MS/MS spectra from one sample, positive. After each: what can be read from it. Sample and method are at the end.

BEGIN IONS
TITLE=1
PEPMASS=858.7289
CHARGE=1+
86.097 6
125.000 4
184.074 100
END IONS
Assigned ions: 184.074 C5H15NO4P+, 86.097 C5H12N+. Level 3: PC O-42:1 | C50H100NO7P | [M+H]+. It comes off at 199 s. Energy setting: 30.

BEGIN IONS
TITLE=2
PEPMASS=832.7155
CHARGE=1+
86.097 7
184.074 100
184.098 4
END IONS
Fragments: 184.074 C5H15NO4P+, 86.097 C5H12N+. Lipid: PC O-40:0 (C48H98NO7P, [M+H]+). Sum composition; the individual chains are not resolved. It comes off at 200 s. Energy setting: 30.

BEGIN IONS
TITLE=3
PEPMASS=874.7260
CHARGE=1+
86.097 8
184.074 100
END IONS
Assigned ions: 184.074 C5H15NO4P+, 86.097 C5H12N+. C50H101NO8P+; most likely C50H100NO8P as [M+H]+. No structure assigned. Likely class: Glycerophospholipids. Confidence 1.00. It comes off at 200 s. Energy setting: 30.

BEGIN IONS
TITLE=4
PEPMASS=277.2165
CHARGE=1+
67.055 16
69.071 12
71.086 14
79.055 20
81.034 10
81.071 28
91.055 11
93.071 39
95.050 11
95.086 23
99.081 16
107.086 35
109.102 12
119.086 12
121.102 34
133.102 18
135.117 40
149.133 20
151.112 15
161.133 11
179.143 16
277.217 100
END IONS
Composition C18H29O2+; not identified further. Confidence 1.00. It comes off at 201 s. Energy setting: 30.

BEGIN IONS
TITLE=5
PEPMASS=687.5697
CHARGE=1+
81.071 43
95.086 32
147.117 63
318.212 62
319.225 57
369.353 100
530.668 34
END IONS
Composition C42H80KO4+; not identified further. Another ion of the same compound would help confirm this. Confidence 0.97. It comes off at 201 s. Energy setting: 30.

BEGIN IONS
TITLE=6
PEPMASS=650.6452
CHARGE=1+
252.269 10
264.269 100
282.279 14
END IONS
[M+H]+ of Cer 18:1;O2/24:0, C42H83NO3 (rule-based lipid annotation). It comes off at 201 s. Energy setting: 30.

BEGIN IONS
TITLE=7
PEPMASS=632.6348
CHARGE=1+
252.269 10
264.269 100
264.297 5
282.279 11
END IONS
[M+H-H2O]+ of Cer 18:1;O2/24:0, C42H83NO3 (rule-based lipid annotation). It comes off at 201 s. Energy setting: 30.

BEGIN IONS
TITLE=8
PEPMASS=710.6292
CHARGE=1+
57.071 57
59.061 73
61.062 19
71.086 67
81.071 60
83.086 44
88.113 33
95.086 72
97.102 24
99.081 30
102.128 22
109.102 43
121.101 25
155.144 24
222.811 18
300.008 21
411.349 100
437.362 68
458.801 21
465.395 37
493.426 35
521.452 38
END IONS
Composition C43H84NO6+; not identified further. Likely class: Glycerolipids. Confidence 1.00. It comes off at 202 s. Energy setting: 30.

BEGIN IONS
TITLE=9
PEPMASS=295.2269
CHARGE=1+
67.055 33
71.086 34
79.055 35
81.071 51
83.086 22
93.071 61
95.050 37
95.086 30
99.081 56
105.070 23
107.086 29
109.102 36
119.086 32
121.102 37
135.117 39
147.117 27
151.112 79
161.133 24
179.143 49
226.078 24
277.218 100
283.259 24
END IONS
Fragments: 277.218 C18H29O2+, 151.112 C10H15O+. Composition C18H31O3+; not identified further. Confidence 1.00. It comes off at 202 s. Energy setting: 30.

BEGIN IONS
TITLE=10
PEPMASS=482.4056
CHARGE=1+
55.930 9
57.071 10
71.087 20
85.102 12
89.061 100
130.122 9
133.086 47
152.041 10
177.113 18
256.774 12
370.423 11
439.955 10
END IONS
Peaks explained: 85.102 C6H13+, 71.087 C5H11+, 57.071 C4H9+. C25H56NO7+; most likely C25H52O7 as [M+NH4]+. No structure assigned. Likely class: Organooxygen compounds. Confidence 0.94. It comes off at 203 s. Energy setting: 30.
Chance of each structure for C25H52O7 [M+NH4]+: CCCCCCCCCCCCCOCCOCCOCCOCCOCCOCCO 0.30; CC(C)CCCCCCCCCCOCCOCCOCCOCCOCCOCCO 0.11; none of these 0.59

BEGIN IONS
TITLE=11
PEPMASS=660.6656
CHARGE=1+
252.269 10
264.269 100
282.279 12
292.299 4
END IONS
Level 3: Cer 18:1;O2/26:0 | C44H87NO3 | [M+H-H2O]+. It comes off at 203 s. Energy setting: 30.

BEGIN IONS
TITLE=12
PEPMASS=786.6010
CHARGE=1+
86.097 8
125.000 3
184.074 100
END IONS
Main product ions: 184.074 C5H15NO4P+, 86.097 C5H12N+. Fragments are those of a phosphatidylcholine. Mass fits PC 36:2, C44H84NO8P, as [M+H]+. Sum composition; the individual chains are not resolved. It comes off at 203 s. Energy setting: 30.

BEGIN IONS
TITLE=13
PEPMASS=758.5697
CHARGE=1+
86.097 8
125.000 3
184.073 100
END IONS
Fragment formulas: 184.073 C5H15NO4P+, 86.097 C5H12N+. Level 3: PC 34:2 | C42H80NO8P | [M+H]+. Sum composition; the individual chains are not resolved. It comes off at 204 s. Energy setting: 30.

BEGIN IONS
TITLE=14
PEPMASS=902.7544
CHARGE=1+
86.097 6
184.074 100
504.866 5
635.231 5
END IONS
Peaks explained: 184.074 C5H15NO4P+, 86.097 C5H12N+. [M+H]+ of PC 44:0, C52H104NO8P. Confidence 0.92. It comes off at 206 s. Energy setting: 30.

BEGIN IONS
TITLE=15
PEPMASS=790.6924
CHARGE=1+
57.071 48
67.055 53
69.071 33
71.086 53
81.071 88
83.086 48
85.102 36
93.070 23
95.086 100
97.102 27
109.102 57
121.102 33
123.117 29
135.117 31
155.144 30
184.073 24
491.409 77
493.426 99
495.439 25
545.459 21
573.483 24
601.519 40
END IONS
Peaks explained: 493.426 C31H57O4+, 95.086 C7H11+, 81.071 C6H9+. triacylglycerol; TG 46:3; C49H88O6; [M+NH4]+. It comes off at 207 s. Energy setting: 30.

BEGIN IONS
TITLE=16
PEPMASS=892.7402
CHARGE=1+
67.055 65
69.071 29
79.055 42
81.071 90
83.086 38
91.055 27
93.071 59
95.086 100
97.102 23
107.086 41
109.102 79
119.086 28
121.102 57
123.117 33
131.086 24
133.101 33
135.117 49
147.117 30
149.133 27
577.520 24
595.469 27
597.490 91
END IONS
Peaks explained: 597.490 C39H65O4+, 109.102 C8H13+, 95.086 C7H11+, 93.071 C7H9+, 81.071 C6H9+, 67.055 C5H7+. C57H98NO6+; most likely C57H94O6 as [M+NH4]+. No structure assigned. Likely class: Glycerolipids. Confidence 0.94. It comes off at 207 s. Energy setting: 30.

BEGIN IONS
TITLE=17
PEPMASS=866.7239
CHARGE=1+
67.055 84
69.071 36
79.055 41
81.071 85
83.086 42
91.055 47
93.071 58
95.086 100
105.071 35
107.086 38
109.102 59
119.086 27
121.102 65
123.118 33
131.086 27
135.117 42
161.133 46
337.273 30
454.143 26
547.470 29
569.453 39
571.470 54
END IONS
Peaks explained: 95.086 C7H11+, 81.071 C6H9+, 67.055 C5H7+. C55H96NO6+; most likely C55H92O6 as [M+NH4]+. No structure assigned. Likely class: Glycerolipids. Confidence 0.95. It comes off at 207 s. Energy setting: 30.

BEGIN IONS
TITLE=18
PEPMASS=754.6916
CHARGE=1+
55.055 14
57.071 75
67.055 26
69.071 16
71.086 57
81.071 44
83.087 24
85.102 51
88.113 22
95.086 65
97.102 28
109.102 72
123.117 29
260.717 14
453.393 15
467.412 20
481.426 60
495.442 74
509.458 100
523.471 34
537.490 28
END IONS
Assigned ions: 509.458 C32H61O4+, 495.442 C31H59O4+, 57.071 C4H9+. Composition C46H92NO6+; not identified further. Likely class: Glycerolipids. Confidence 0.99. It comes off at 210 s. Energy setting: 30.

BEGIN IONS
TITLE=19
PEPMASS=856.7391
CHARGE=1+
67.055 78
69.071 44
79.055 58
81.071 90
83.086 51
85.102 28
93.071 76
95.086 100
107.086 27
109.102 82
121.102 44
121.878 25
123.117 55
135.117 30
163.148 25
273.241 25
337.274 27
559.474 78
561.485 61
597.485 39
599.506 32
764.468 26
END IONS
Peaks explained: 559.474 C36H63O4+, 109.102 C8H13+, 95.086 C7H11+, 81.071 C6H9+. Composition C54H98NO6+; not identified further. Likely class: Glycerolipids. Confidence 1.00. It comes off at 210 s. Energy setting: 30.

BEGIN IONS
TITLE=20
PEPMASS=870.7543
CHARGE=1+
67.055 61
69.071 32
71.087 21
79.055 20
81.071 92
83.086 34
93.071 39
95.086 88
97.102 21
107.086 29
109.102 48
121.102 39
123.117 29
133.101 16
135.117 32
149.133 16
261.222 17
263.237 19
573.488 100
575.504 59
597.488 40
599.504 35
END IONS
Main product ions: 109.102 C8H13+, 95.086 C7H11+, 81.071 C6H9+, 67.055 C5H7+. [M+NH4]+ of TG 52:5, C55H96O6 (rule-based lipid annotation). It comes off at 211 s. Energy setting: 30.

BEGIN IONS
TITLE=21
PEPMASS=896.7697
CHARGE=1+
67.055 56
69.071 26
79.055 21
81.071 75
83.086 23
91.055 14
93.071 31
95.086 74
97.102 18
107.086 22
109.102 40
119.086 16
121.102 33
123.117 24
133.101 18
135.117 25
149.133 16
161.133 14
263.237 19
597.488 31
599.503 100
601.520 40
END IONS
Main product ions: 95.086 C7H11+, 81.071 C6H9+. [M+NH4]+ of TG 54:6, C57H98O6 (rule-based lipid annotation). It comes off at 212 s. Energy setting: 30.

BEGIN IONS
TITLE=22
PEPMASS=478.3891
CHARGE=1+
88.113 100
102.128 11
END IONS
Fragment formulas: 102.128 C6H16N+, 88.113 C5H14N+. Ion formula probably C29H52NO4+. Likely class: Steroids and steroid derivatives. Confidence 0.83. It comes off at 213 s. Energy setting: 30.

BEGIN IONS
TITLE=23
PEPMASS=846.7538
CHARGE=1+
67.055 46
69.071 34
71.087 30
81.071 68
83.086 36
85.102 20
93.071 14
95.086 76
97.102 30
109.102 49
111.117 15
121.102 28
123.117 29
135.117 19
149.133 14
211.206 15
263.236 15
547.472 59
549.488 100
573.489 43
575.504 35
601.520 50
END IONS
Assigned ions: 109.102 C8H13+, 95.086 C7H11+, 81.071 C6H9+, 67.055 C5H7+. Lipid: TG 50:3 (C53H96O6, [M+NH4]+). It comes off at 213 s. Energy setting: 30.

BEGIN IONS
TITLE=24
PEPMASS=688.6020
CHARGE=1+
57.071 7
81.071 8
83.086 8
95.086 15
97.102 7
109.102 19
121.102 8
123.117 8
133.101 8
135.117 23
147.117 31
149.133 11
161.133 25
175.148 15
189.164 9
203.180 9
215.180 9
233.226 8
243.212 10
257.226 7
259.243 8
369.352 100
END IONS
Assigned ions: 369.352 C27H45+, 175.148 C13H19+, 161.133 C12H17+, 147.117 C11H15+, 135.117 C10H15+, 109.102 C8H13+. [M+NH4]+ of CE 20:5, C47H74O2 (rule-based lipid annotation). It comes off at 213 s. Energy setting: 30.

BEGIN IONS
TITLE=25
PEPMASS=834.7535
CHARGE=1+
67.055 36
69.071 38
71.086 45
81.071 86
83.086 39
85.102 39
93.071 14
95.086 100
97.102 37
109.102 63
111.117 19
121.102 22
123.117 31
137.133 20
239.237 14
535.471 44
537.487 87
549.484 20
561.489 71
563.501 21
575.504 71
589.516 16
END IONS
Fragment formulas: 95.086 C7H11+, 81.071 C6H9+. Level 3: TG 49:2 | C52H96O6 | [M+NH4]+. Sum composition; the individual chains are not resolved. It comes off at 213 s. Energy setting: 30.

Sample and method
Organism or sample type: Homo sapiens
Instrument: Thermo Q Exactive Orbitrap
Extract: methanol
Method: reversed-phase C18, positive mode
Clinical group: healthy control
Material: whole blood
This injection: disease state: Healthy control; chromatography: Reversed phase; Phenomenex Kinetex C18 (30 x 2.1mm,1.7um)
Data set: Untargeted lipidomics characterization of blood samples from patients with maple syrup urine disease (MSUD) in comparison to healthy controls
